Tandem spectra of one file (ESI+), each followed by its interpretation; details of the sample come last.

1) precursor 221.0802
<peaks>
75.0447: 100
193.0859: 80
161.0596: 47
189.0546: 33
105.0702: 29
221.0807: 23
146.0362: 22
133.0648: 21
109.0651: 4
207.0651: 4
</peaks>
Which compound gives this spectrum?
Ion formula C12H13O4+; adduct and structure open. Confidence 1.00. Retention 4.4 min.
Peaks: 75.0447 C3H7O2+ loss of C9H6O2; 105.0702 C8H9+ loss of C4H4O4; 133.0648 C9H9O+ loss of C3H4O3; 146.0362 C9H6O2+•; 161.0596 C10H9O2+ loss of C2H4O2; 189.0546 C11H9O3+ loss of CH4O; 193.0859 C11H13O3+ loss of CO; 221.0807 C12H13O4+ precursor

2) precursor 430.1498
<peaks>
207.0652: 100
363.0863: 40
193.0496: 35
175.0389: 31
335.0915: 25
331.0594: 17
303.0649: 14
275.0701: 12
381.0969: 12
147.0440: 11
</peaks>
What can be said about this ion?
Ion formula C22H24NO8+; adduct and structure open. Confidence 0.95. Retention 4.6 min.
Peaks: 147.0440 C9H7O2+; 175.0389 C10H7O3+; 193.0496 C10H9O4+; 207.0652 C11H11O4+; 335.0915 C20H15O5+ loss of C2H9NO3; 363.0863 C21H15O6+ loss of CH9NO2; 381.0969 C21H17O7+ loss of CH7NO

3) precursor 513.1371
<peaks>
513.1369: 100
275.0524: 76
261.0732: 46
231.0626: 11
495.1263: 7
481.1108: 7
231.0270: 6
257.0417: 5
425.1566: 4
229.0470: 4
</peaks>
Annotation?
C24H26NaO11+; most likely C24H26O11 as [M+Na]+. No structure assigned. Confidence 0.93. Retention 4.4 min.
Peaks: 229.0470 C11H10NaO4+; 231.0270 C10H8NaO5+; 231.0626 C11H12NaO4+; 257.0417 C12H10NaO5+; 261.0732 C12H14NaO5+; 275.0524 C12H12NaO6+; 481.1108 C23H22NaO10+ loss of CH4O; 495.1263 C24H24NaO10+ loss of H2O; 513.1369 C24H26NaO11+ precursor

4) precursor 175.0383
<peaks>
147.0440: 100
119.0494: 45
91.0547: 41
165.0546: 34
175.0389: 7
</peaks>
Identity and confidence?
Ion formula C10H7O3+; adduct and structure open. Confidence 1.00. Retention 4.7 min.
Peaks: 91.0547 C7H7+ loss of C3O3; 119.0494 C8H7O+ loss of C2O2; 147.0440 C9H7O2+ loss of CO; 175.0389 C10H7O3+ precursor

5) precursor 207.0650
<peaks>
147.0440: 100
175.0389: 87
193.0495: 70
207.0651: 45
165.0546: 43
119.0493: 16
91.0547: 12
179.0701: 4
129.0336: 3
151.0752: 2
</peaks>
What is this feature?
Ion formula C11H11O4+; adduct and structure open. Confidence 1.00. Retention 4.8 min.
Peaks: 91.0547 C7H7+ loss of C4H4O4; 119.0493 C8H7O+ loss of C3H4O3; 147.0440 C9H7O2+ loss of C2H4O2; 165.0546 C9H9O3+ loss of C2H2O; 175.0389 C10H7O3+ loss of CH4O; 179.0701 C10H11O3+ loss of CO; 193.0495 C10H9O4+ loss of CH2; 207.0651 C11H11O4+ precursor

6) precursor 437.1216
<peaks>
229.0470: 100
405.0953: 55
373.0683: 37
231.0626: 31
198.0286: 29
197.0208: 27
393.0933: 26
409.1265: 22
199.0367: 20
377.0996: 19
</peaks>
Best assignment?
C22H22NaO8+; most likely C22H22O8 as [M+Na]+. No structure assigned. Confidence 0.90. Retention 4.3 min.
Peaks: 197.0208 C10H6NaO3+; 198.0286 C10H7NaO3+•; 199.0367 C10H8NaO3+; 229.0470 C11H10NaO4+; 231.0626 C11H12NaO4+; 377.0996 C20H18NaO6+ loss of C2H4O2; 405.0953 C21H18NaO7+ loss of CH4O; 409.1265 C21H22NaO7+ loss of CO

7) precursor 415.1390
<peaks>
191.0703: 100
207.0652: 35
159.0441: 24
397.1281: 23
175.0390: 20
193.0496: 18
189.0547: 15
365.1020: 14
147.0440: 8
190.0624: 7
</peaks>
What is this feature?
Ion formula C22H23O8+; adduct and structure open. Confidence 1.00. Retention 4.6 min.
Peaks: 147.0440 C9H7O2+; 159.0441 C10H7O2+; 175.0390 C10H7O3+; 189.0547 C11H9O3+; 191.0703 C11H11O3+; 193.0496 C10H9O4+; 207.0652 C11H11O4+; 365.1020 C21H17O6+ loss of CH6O2; 397.1281 C22H21O7+ loss of H2O

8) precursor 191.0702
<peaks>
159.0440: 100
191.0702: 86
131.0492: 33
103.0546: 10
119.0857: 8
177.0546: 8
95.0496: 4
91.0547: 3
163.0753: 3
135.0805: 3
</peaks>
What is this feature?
Ion formula C11H11O3+; adduct and structure open. Confidence 1.00. Retention 4.7 min.
Peaks: 95.0496 C6H7O+ loss of C5H4O2; 103.0546 C8H7+ loss of C3H4O3; 119.0857 C9H11+ loss of C2O3; 131.0492 C9H7O+ loss of C2H4O2; 159.0440 C10H7O2+ loss of CH4O; 177.0546 C10H9O3+ loss of CH2; 191.0702 C11H11O3+ precursor

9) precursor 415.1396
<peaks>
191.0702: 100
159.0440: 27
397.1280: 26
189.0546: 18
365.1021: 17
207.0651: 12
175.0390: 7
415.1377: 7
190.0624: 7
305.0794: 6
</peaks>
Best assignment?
Ion formula C22H23O8+; adduct and structure open. Confidence 1.00. Retention 4.5 min.
Peaks: 159.0440 C10H7O2+; 175.0390 C10H7O3+; 189.0546 C11H9O3+; 191.0702 C11H11O3+; 207.0651 C11H11O4+; 365.1021 C21H17O6+ loss of CH6O2; 397.1280 C22H21O7+ loss of H2O; 415.1377 C22H23O8+ precursor

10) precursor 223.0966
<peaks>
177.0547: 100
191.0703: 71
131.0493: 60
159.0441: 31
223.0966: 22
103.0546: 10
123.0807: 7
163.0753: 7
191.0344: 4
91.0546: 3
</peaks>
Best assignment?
C12H15O4+; most likely C12H14O4 as [M+H]+. No structure assigned. Confidence 0.91. Retention 4.8 min.
Peaks: 103.0546 C8H7+ loss of C4H8O4; 123.0807 C8H11O+ loss of C4H4O3; 131.0493 C9H7O+ loss of C3H8O3; 159.0441 C10H7O2+ loss of C2H8O2; 163.0753 C10H11O2+ loss of C2H4O2; 177.0547 C10H9O3+ loss of C2H6O; 191.0703 C11H11O3+ loss of CH4O; 223.0966 C12H15O4+ precursor
Chance of each structure for C12H14O4 [M+H]+: dimethyl 2-benzylpropanedioate, COC(=O)C(Cc1ccccc1)C(=O)OC 0.06; dimethyl 3,3a,6,6a-tetrahydropentalene-1,4-dicarboxylate, COC(=O)C1=CCC2C(C(=O)OC)=CCC12 0.04; none of these 0.90

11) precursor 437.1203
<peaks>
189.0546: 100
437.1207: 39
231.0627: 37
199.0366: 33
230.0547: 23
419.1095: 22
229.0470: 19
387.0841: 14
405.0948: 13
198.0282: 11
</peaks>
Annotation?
C22H22NaO8+; most likely C22H22O8 as [M+Na]+. No structure assigned. Confidence 0.93. Retention 4.6 min.
Peaks: 189.0546 C11H9O3+; 198.0282 C10H7NaO3+•; 199.0366 C10H8NaO3+; 229.0470 C11H10NaO4+; 230.0547 C11H11NaO4+•; 231.0627 C11H12NaO4+; 405.0948 C21H18NaO7+ loss of CH4O; 437.1207 C22H22NaO8+ precursor

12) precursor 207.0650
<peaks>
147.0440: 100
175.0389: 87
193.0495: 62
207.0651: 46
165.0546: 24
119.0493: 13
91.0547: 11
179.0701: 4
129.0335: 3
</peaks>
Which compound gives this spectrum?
Ion formula C11H11O4+; adduct and structure open. Confidence 1.00. Retention 4.6 min.
Peaks: 91.0547 C7H7+ loss of C4H4O4; 119.0493 C8H7O+ loss of C3H4O3; 147.0440 C9H7O2+ loss of C2H4O2; 165.0546 C9H9O3+ loss of C2H2O; 175.0389 C10H7O3+ loss of CH4O; 193.0495 C10H9O4+ loss of CH2; 207.0651 C11H11O4+ precursor

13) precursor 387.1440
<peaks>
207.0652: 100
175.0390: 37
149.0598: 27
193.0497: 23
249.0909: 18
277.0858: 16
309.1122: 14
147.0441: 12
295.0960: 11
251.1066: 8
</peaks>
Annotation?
C21H23O7+; most likely C21H22O7 as [M+H]+. No structure assigned. Confidence 0.77. Retention 4.8 min.
Peaks: 147.0441 C9H7O2+; 149.0598 C9H9O2+; 175.0390 C10H7O3+; 193.0497 C10H9O4+ loss of C11H14O3; 207.0652 C11H11O4+ loss of C10H12O3; 249.0909 C17H13O2+ loss of C4H10O5; 251.1066 C17H15O2+ loss of C4H8O5; 277.0858 C18H13O3+ loss of C3H10O4; 309.1122 C19H17O4+ loss of C2H6O3

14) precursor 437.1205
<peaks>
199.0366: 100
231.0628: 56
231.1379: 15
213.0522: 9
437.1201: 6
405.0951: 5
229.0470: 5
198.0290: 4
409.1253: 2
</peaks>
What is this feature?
Best ion formula, uncertain: C22H22NaO8+. Confidence 0.78. Retention 4.5 min.
Peaks: 199.0366 C10H8NaO3+; 213.0522 C11H10NaO3+; 229.0470 C11H10NaO4+; 231.0628 C11H12NaO4+; 231.1379 C15H19O2+; 405.0951 C21H18NaO7+ loss of CH4O; 437.1201 C22H22NaO8+ precursor

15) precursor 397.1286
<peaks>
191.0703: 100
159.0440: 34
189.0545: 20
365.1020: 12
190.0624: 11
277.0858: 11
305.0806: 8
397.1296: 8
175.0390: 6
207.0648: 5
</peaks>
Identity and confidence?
Ion formula C22H21O7+; adduct and structure open. Confidence 0.97. Retention 4.6 min.
Peaks: 159.0440 C10H7O2+; 175.0390 C10H7O3+; 189.0545 C11H9O3+; 190.0624 C11H10O3+•; 191.0703 C11H11O3+; 207.0648 C11H11O4+ loss of C11H10O3; 277.0858 C18H13O3+ loss of C4H8O4; 305.0806 C19H13O4+ loss of C3H8O3; 365.1020 C21H17O6+ loss of CH4O; 397.1296 C22H21O7+ precursor
Chance of each structure for C22H20O7 [M+H]+: Preussomerin YT2, COC1CCC23Oc4cccc5c4C(Oc4ccc(O)c1c42)(O3)C(OC)CC5=O 0.14; COC(=O)C1=COC2OC3C(=Cc4ccc(C)c(OC)c4)C(=O)OC34C=CC1C24 0.03; none of these 0.83

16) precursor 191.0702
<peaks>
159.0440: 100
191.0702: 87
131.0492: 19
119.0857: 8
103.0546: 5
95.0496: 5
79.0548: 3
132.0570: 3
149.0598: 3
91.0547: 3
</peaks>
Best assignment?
Ion formula C11H11O3+; adduct and structure open. Confidence 1.00. Retention 4.5 min.
Peaks: 95.0496 C6H7O+ loss of C5H4O2; 103.0546 C8H7+ loss of C3H4O3; 119.0857 C9H11+ loss of C2O3; 131.0492 C9H7O+ loss of C2H4O2; 159.0440 C10H7O2+ loss of CH4O; 191.0702 C11H11O3+ precursor

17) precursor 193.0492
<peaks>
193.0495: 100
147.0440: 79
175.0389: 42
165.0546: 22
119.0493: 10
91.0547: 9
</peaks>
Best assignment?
Ion formula C10H9O4+; adduct and structure open. Confidence 1.00. Retention 4.4 min.
Peaks: 91.0547 C7H7+ loss of C3H2O4; 119.0493 C8H7O+ loss of C2H2O3; 147.0440 C9H7O2+ loss of CH2O2; 165.0546 C9H9O3+ loss of CO; 175.0389 C10H7O3+ loss of H2O; 193.0495 C10H9O4+ precursor

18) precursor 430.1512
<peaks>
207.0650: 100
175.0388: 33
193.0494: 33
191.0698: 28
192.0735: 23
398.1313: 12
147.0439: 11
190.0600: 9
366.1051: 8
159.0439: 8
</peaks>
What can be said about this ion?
Ion formula C22H24NO8+; adduct and structure open. Confidence 0.98. Retention 4.8 min.
Peaks: 147.0439 C9H7O2+; 159.0439 C10H7O2+; 175.0388 C10H7O3+; 191.0698 C11H11O3+; 193.0494 C10H9O4+; 207.0650 C11H11O4+

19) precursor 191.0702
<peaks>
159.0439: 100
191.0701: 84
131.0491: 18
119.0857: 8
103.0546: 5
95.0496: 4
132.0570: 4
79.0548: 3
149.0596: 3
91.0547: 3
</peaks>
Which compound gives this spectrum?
Ion formula C11H11O3+; adduct and structure open. Confidence 1.00. Retention 4.6 min.
Peaks: 95.0496 C6H7O+ loss of C5H4O2; 103.0546 C8H7+ loss of C3H4O3; 119.0857 C9H11+ loss of C2O3; 131.0491 C9H7O+ loss of C2H4O2; 159.0439 C10H7O2+ loss of CH4O; 191.0701 C11H11O3+ precursor

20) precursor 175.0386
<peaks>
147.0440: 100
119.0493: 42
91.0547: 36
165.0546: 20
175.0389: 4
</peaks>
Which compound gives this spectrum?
Ion formula C10H7O3+; adduct and structure open. Confidence 1.00. Retention 4.4 min.
Peaks: 91.0547 C7H7+ loss of C3O3; 119.0493 C8H7O+ loss of C2O2; 147.0440 C9H7O2+ loss of CO; 175.0389 C10H7O3+ precursor

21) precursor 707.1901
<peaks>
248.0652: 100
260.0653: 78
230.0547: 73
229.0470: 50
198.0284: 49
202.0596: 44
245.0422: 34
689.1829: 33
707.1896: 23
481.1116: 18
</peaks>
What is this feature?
Formula only (level 4): C29H33F3N2O15, [M+H]+. Retention 4.4 min.
Peaks: 689.1829 C29H32F3N2O14+ loss of H2O; 707.1896 C29H34F3N2O15+ precursor

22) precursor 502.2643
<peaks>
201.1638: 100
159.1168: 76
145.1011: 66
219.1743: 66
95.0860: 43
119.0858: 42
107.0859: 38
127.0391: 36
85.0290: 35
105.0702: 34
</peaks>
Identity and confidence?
C24H40NO10+; most likely C24H36O10 as [M+NH4]+. No structure assigned. Confidence 0.99. Retention 4.3 min.
Peaks: 85.0290 C4H5O2+; 95.0860 C7H11+; 105.0702 C8H9+; 107.0859 C8H11+; 119.0858 C9H11+; 127.0391 C6H7O3+; 145.1011 C11H13+; 159.1168 C12H15+; 201.1638 C15H21+; 219.1743 C15H23O+

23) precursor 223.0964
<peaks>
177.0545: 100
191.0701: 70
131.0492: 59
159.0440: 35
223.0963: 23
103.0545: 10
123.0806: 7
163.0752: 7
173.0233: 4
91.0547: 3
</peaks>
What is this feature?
C12H15O4+; most likely C12H14O4 as [M+H]+. No structure assigned. Confidence 0.91. Retention 4.5 min.
Peaks: 103.0545 C8H7+ loss of C4H8O4; 123.0806 C8H11O+ loss of C4H4O3; 131.0492 C9H7O+ loss of C3H8O3; 159.0440 C10H7O2+ loss of C2H8O2; 163.0752 C10H11O2+ loss of C2H4O2; 177.0545 C10H9O3+ loss of C2H6O; 191.0701 C11H11O3+ loss of CH4O; 223.0963 C12H15O4+ precursor
Chance of each structure for C12H14O4 [M+H]+: dimethyl 2-benzylpropanedioate, COC(=O)C(Cc1ccccc1)C(=O)OC 0.06; dimethyl 3,3a,6,6a-tetrahydropentalene-1,4-dicarboxylate, COC(=O)C1=CCC2C(C(=O)OC)=CCC12 0.04; none of these 0.90

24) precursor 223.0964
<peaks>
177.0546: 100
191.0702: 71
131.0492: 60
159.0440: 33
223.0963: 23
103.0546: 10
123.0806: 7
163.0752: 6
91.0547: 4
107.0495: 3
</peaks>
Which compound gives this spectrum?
C12H15O4+; most likely C12H14O4 as [M+H]+. No structure assigned. Confidence 0.91. Retention 4.3 min.
Peaks: 103.0546 C8H7+ loss of C4H8O4; 123.0806 C8H11O+ loss of C4H4O3; 131.0492 C9H7O+ loss of C3H8O3; 159.0440 C10H7O2+ loss of C2H8O2; 163.0752 C10H11O2+ loss of C2H4O2; 177.0546 C10H9O3+ loss of C2H6O; 191.0702 C11H11O3+ loss of CH4O; 223.0963 C12H15O4+ precursor
Chance of each structure for C12H14O4 [M+H]+: dimethyl 2-benzylpropanedioate, COC(=O)C(Cc1ccccc1)C(=O)OC 0.06; dimethyl 3,3a,6,6a-tetrahydropentalene-1,4-dicarboxylate, COC(=O)C1=CCC2C(C(=O)OC)=CCC12 0.04; none of these 0.90

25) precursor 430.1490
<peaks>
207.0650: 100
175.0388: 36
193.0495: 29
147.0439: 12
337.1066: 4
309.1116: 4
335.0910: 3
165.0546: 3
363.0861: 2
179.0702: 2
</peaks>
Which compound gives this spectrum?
Ion formula C22H24NO8+; adduct and structure open. Confidence 0.98. Retention 4.7 min.
Peaks: 147.0439 C9H7O2+; 175.0388 C10H7O3+; 193.0495 C10H9O4+; 207.0650 C11H11O4+

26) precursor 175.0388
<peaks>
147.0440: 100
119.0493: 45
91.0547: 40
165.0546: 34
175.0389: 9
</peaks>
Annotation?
Ion formula C10H7O3+; adduct and structure open. Confidence 1.00. Retention 4.5 min.
Peaks: 91.0547 C7H7+ loss of C3O3; 119.0493 C8H7O+ loss of C2O2; 147.0440 C9H7O2+ loss of CO; 175.0389 C10H7O3+ precursor

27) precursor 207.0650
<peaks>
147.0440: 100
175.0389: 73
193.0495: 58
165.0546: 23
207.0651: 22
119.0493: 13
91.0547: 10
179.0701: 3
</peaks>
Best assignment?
Ion formula C11H11O4+; adduct and structure open. Confidence 1.00. Retention 4.4 min.
Peaks: 91.0547 C7H7+ loss of C4H4O4; 119.0493 C8H7O+ loss of C3H4O3; 147.0440 C9H7O2+ loss of C2H4O2; 165.0546 C9H9O3+ loss of C2H2O; 175.0389 C10H7O3+ loss of CH4O; 193.0495 C10H9O4+ loss of CH2; 207.0651 C11H11O4+ precursor

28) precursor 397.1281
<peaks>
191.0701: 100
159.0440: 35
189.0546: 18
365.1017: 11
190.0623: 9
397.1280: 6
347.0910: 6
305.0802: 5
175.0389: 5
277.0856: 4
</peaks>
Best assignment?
Ion formula C22H21O7+; adduct and structure open. Confidence 0.97. Retention 4.4 min.
Peaks: 159.0440 C10H7O2+; 175.0389 C10H7O3+; 189.0546 C11H9O3+; 191.0701 C11H11O3+; 397.1280 C22H21O7+ precursor
Chance of each structure for C22H20O7 [M+H]+: Preussomerin YT2, COC1CCC23Oc4cccc5c4C(Oc4ccc(O)c1c42)(O3)C(OC)CC5=O 0.14; COC(=O)C1=COC2OC3C(=Cc4ccc(C)c(OC)c4)C(=O)OC34C=CC1C24 0.03; none of these 0.83

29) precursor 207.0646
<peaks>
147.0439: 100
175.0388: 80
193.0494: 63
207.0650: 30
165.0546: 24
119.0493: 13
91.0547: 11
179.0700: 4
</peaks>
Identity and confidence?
Ion formula C11H11O4+; adduct and structure open. Confidence 1.00. Retention 4.7 min.
Peaks: 91.0547 C7H7+ loss of C4H4O4; 119.0493 C8H7O+ loss of C3H4O3; 147.0439 C9H7O2+ loss of C2H4O2; 165.0546 C9H9O3+ loss of C2H2O; 175.0388 C10H7O3+ loss of CH4O; 193.0494 C10H9O4+ loss of CH2; 207.0650 C11H11O4+ precursor

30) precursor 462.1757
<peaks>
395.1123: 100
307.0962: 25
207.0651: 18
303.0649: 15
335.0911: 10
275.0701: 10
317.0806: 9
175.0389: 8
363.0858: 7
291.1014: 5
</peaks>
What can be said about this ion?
C23H28NO9+; most likely C23H24O9 as [M+NH4]+. No structure assigned. Confidence 0.98. Retention 4.8 min.
Peaks: 175.0389 C10H7O3+; 207.0651 C11H11O4+; 395.1123 C22H19O7+ loss of CH9NO2

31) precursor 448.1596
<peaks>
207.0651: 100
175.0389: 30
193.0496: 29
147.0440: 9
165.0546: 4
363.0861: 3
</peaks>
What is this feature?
Best ion formula, uncertain: C22H26NO9+. Confidence 0.73. Retention 4.5 min.
Peaks: 147.0440 C9H7O2+; 175.0389 C10H7O3+; 193.0496 C10H9O4+; 207.0651 C11H11O4+

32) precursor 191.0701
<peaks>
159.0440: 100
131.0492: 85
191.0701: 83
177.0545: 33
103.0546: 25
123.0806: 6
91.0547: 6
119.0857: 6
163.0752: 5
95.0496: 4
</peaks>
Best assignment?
Ion formula C11H11O3+; adduct and structure open. Confidence 1.00. Retention 4.4 min.
Peaks: 91.0547 C7H7+ loss of C4H4O3; 95.0496 C6H7O+ loss of C5H4O2; 103.0546 C8H7+ loss of C3H4O3; 119.0857 C9H11+ loss of C2O3; 131.0492 C9H7O+ loss of C2H4O2; 159.0440 C10H7O2+ loss of CH4O; 163.0752 C10H11O2+ loss of CO; 177.0545 C10H9O3+ loss of CH2; 191.0701 C11H11O3+ precursor

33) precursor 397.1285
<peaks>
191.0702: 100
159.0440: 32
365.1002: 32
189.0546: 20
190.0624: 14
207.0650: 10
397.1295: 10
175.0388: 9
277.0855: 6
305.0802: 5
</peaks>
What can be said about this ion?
Ion formula C22H21O7+; adduct and structure open. Confidence 0.97. Retention 4.5 min.
Peaks: 159.0440 C10H7O2+; 175.0388 C10H7O3+; 189.0546 C11H9O3+; 190.0624 C11H10O3+•; 191.0702 C11H11O3+; 207.0650 C11H11O4+ loss of C11H10O3; 397.1295 C22H21O7+ precursor
Chance of each structure for C22H20O7 [M+H]+: Preussomerin YT2, COC1CCC23Oc4cccc5c4C(Oc4ccc(O)c1c42)(O3)C(OC)CC5=O 0.14; COC(=O)C1=COC2OC3C(=Cc4ccc(C)c(OC)c4)C(=O)OC34C=CC1C24 0.03; none of these 0.83

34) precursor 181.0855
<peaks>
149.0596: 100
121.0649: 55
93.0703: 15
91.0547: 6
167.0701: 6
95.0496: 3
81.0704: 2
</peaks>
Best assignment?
Ion formula C10H13O3+; adduct and structure open. Confidence 1.00. Retention 4.3 min.
Peaks: 91.0547 C7H7+ loss of C3H6O3; 93.0703 C7H9+ loss of C3H4O3; 121.0649 C8H9O+ loss of C2H4O2; 149.0596 C9H9O2+ loss of CH4O; 167.0701 C9H11O3+ loss of CH2

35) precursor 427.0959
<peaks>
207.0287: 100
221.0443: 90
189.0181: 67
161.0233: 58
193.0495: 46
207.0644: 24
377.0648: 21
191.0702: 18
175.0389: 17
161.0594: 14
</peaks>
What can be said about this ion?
Unassigned. Retention 4.4 min.

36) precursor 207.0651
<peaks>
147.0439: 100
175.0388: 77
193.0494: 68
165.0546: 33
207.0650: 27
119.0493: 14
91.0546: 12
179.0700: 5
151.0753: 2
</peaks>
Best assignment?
Ion formula C11H11O4+; adduct and structure open. Confidence 1.00. Retention 4.5 min.
Peaks: 91.0546 C7H7+ loss of C4H4O4; 119.0493 C8H7O+ loss of C3H4O3; 147.0439 C9H7O2+ loss of C2H4O2; 165.0546 C9H9O3+ loss of C2H2O; 175.0388 C10H7O3+ loss of CH4O; 179.0700 C10H11O3+ loss of CO; 193.0494 C10H9O4+ loss of CH2; 207.0650 C11H11O4+ precursor

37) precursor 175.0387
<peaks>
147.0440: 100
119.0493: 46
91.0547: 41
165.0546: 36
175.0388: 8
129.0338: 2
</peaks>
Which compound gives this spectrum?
Ion formula C10H7O3+; adduct and structure open. Confidence 1.00. Retention 4.6 min.
Peaks: 91.0547 C7H7+ loss of C3O3; 119.0493 C8H7O+ loss of C2O2; 147.0440 C9H7O2+ loss of CO; 175.0388 C10H7O3+ precursor

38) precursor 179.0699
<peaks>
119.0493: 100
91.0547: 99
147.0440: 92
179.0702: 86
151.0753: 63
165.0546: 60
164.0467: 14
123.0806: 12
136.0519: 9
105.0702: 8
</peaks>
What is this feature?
Ion formula C10H11O3+; adduct and structure open. Confidence 1.00. Retention 4.4 min.
Peaks: 91.0547 C7H7+ loss of C3H4O3; 105.0702 C8H9+ loss of C2H2O3; 119.0493 C8H7O+ loss of C2H4O2; 123.0806 C8H11O+ loss of C2O2; 147.0440 C9H7O2+ loss of CH4O; 151.0753 C9H11O2+ loss of CO; 164.0467 C9H8O3+•; 165.0546 C9H9O3+ loss of CH2; 179.0702 C10H11O3+ precursor

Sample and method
Source: Stachytarpheta cayennensis
Instrument: Q Exactive
Sample: latitude and longitude as deposited: 21.63 N, 158.04 W; material: plant; extract: methanol-water (4:1); method: C18 reverse phase, positive mode, Q Exactive
Dataset: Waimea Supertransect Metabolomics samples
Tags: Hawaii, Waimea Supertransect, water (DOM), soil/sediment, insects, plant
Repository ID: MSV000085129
